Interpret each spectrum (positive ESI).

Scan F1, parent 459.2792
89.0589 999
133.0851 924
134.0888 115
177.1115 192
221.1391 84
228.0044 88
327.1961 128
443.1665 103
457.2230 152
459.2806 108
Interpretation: The ion is C20H43O11+. Likely class: Organooxygen compounds. Possibly formed in the source. tR 49 s.
Peaks: 89.0589: C4H9O2+; 133.0851: C6H13O3+; 177.1115: C8H17O4+; 459.2806: C20H43O11+ precursor

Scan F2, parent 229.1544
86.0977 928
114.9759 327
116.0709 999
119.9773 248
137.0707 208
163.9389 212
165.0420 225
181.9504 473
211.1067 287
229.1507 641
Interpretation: Not annotated. tR 88 s.

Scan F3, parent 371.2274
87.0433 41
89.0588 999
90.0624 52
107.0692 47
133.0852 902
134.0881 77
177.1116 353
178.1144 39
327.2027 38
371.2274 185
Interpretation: The ion is C16H35O9+. Likely class: Organooxygen compounds. tR 147 s.
Peaks: 87.0433: C4H7O2+; 89.0588: C4H9O2+; 107.0692: C4H11O3+; 133.0852: C6H13O3+; 177.1116: C8H17O4+; 371.2274: C16H35O9+ precursor

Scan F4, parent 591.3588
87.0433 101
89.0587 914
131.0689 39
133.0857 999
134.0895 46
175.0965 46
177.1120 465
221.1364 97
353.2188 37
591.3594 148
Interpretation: The ion is C26H55O14+. Likely class: Organooxygen compounds. tR 160 s.
Peaks: 87.0433: C4H7O2+; 89.0587: C4H9O2+; 133.0857: C6H13O3+; 177.1120: C8H17O4+; 221.1364: C10H21O5+; 591.3594: C26H55O14+ precursor

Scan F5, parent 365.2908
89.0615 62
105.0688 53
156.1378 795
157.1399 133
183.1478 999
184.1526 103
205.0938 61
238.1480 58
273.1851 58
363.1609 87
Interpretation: The ion is C20H37N4O2+. This ion alone may not settle the call. tR 167 s.
Peaks: 105.0688: C8H9+; 156.1378: C9H18NO+; 183.1478: C10H19N2O+

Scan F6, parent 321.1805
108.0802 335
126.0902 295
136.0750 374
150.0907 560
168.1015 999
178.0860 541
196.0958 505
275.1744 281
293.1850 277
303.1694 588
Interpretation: C17H25N2O4+; most likely C17H24N2O4 as [M+H]+. No structure assigned. tR 170 s.
Peaks: 108.0802: C7H10N+; 126.0902: C7H12NO+; 136.0750: C8H10NO+; 150.0907: C9H12NO+; 168.1015: C9H14NO2+; 178.0860: C10H12NO2+; 196.0958: C10H14NO3+; 275.1744: C16H23N2O2+ (loss of CH2O2); 293.1850: C16H25N2O3+ (loss of CO); 303.1694: C17H23N2O3+ (loss of H2O)

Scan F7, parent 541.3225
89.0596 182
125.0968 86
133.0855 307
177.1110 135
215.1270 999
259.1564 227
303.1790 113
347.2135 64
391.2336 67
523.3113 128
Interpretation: C25H49O12+; most likely C25H48O12 as [M+H]+. No structure assigned. tR 179 s.
Peaks: 89.0596: C4H9O2+; 133.0855: C6H13O3+; 177.1110: C8H17O4+; 215.1270: C11H19O4+; 303.1790: C15H27O6+
Chance of each structure for C25H48O12 [M+H]+: 0.19 O=C(O)CCCCCCCC(=O)OCCOCCOCCOCCOCCOCCOCCOCCO (in silico); 0.81 none of these

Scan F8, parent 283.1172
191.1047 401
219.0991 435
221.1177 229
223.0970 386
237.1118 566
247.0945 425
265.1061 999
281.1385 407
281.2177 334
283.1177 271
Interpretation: The ion is C14H19O6+. tR 187 s.
Peaks: 191.1047: C12H15O2+ (loss of C2H4O4); 237.1118: C13H17O4+ (loss of CH2O2); 247.0945: C14H15O4+ (loss of 2 H2O); 265.1061: C14H17O5+ (loss of H2O); 283.1177: C14H19O6+ precursor

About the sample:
Sample origin: Homo sapiens
Acquired on: maXis
Method: maXis QTOF LC-MS
Project: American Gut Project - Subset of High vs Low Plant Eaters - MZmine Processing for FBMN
